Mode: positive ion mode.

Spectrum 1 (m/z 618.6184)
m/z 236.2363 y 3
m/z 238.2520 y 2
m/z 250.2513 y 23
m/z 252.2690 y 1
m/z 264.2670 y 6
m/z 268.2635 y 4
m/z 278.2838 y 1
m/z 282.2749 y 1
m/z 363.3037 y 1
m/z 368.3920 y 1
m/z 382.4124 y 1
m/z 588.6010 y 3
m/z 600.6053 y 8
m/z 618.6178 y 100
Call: Composition C41H80NO2+; not identified further. Estimated probability 0.99. Elutes at 8.8 min.
Assigned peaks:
  236.2363 = C16H30N+
  238.2520 = C16H32N+
  250.2513 = C17H32N+
  264.2670 = C18H34N+
  268.2635 = C17H34NO+
  278.2838 = C19H36N+
  600.6053 = C41H78NO+ (loss of H2O)
  618.6178 = precursor

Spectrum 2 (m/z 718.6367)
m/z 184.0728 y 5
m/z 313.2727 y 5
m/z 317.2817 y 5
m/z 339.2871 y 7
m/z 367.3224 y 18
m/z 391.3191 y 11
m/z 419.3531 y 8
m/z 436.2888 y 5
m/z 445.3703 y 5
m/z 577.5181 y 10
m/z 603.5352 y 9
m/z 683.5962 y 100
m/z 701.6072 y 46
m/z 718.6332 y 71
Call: Best ion formula, uncertain: C45H84NO5+. Elutes at 8.8 min.
Assigned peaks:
  313.2727 = C19H37O3+
  317.2817 = C22H37O+
  339.2871 = C21H39O3+
  391.3191 = C25H43O3+
  419.3531 = C27H47O3+
  577.5181 = C37H69O4+
  603.5352 = C39H71O4+
  683.5962 = C45H79O4+ (loss of H2O + NH3)
  701.6072 = C45H81O5+ (loss of NH3)
  718.6332 = precursor

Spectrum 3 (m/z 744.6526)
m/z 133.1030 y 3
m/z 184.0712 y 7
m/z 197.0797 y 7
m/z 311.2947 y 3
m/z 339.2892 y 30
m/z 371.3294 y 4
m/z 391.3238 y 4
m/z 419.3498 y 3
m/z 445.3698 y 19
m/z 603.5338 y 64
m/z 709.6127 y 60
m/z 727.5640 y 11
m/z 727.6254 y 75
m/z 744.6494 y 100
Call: [M+NH4]+ of DG 18:1_26:4, C47H82O5 (rule-based lipid annotation). Chain lengths come from the fragments; sn-positions and double-bond positions are open. Elutes at 8.9 min.
Assigned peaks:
  197.0797 = C10H13O4+
  311.2947 = C20H39O2+
  339.2892 = C21H39O3+
  371.3294 = C26H43O+
  419.3498 = C27H47O3+
  445.3698 = C29H49O3+
  603.5338 = C39H71O4+
  709.6127 = C47H81O4+ (loss of H2O + NH3)
  727.6254 = C47H83O5+ (loss of NH3)
  744.6494 = precursor

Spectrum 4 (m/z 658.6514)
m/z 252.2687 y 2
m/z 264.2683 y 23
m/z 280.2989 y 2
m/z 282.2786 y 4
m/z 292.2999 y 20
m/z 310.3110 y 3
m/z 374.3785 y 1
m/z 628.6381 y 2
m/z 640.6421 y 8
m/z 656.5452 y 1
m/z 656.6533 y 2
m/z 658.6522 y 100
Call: Level 3: Cer 44:2;O2 | C44H85NO3 | [M+H-H2O]+. Only the total of carbons and double bonds is known. Elutes at 8.9 min.
Assigned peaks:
  252.2687 = C17H34N+
  264.2683 = C18H34N+
  280.2989 = C19H38N+
  282.2786 = C18H36NO+
  292.2999 = C20H38N+
  310.3110 = C20H40NO+
  374.3785 = C26H48N+
  628.6381 = C43H82NO+ (loss of CH2O)
  640.6421 = C44H82NO+ (loss of H2O)
  658.6522 = precursor

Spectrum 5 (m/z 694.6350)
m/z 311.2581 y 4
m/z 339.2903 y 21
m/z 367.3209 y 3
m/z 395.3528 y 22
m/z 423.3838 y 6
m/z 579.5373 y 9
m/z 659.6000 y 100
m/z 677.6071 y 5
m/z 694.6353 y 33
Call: Level 3: DG 18:1_22:1 | C43H80O5 | [M+NH4]+. Elutes at 9.0 min.
Assigned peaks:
  339.2903 = C21H39O3+
  395.3528 = C25H47O3+
  423.3838 = C27H51O3+
  659.6000 = C43H79O4+ (loss of H2O + NH3)
  677.6071 = C43H81O5+ (loss of NH3)
  694.6353 = precursor

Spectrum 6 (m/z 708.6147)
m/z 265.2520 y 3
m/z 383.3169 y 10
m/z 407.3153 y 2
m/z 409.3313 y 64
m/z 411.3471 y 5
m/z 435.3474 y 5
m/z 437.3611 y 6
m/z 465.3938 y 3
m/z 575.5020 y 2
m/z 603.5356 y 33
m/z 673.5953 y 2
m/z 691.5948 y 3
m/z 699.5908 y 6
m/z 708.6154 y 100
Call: [M+NH4]+ of TG 40:2, C43H78O6 (rule-based lipid annotation). Only the total of carbons and double bonds is known. Elutes at 9.0 min.
Assigned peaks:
  265.2520 = C18H33O+
  383.3169 = C23H43O4+
  409.3313 = C25H45O4+
  411.3471 = C25H47O4+
  435.3474 = C27H47O4+
  437.3611 = C27H49O4+
  465.3938 = C29H53O4+
  603.5356 = C39H71O4+
  708.6154 = precursor

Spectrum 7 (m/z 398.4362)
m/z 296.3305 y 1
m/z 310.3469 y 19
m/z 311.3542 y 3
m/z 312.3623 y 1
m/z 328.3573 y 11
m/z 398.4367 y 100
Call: Composition C26H56NO+; not identified further. Estimated probability 0.99. Elutes at 9.0 min.
Assigned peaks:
  296.3305 = C20H42N+
  310.3469 = C21H44N+ (loss of C5H12O)
  312.3623 = C21H46N+ (loss of C5H10O)
  328.3573 = C21H46NO+ (loss of C5H10)
  398.4367 = precursor

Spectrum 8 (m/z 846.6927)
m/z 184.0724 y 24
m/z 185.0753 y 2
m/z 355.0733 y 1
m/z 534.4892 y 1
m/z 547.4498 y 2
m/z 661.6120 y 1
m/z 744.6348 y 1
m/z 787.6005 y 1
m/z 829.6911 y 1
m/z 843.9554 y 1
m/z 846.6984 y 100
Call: Fragments are those of a phosphatidylcholine. Mass fits PC 40:0, C48H96NO8P, as [M+H]+. Elutes at 9.0 min.
Assigned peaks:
  184.0724 = C5H15NO4P+
  547.4498 = C31H64O5P+
  846.6984 = precursor

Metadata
Species: Homo sapiens
Material: cells
Strain: Huh7 Lok cell line
Genotype: empty vector
Method: QTOF positive mode
Time: 24 h
Dose: 200 uM
Treatment: oleic acid
Medium: delipidated serum DMEM
Data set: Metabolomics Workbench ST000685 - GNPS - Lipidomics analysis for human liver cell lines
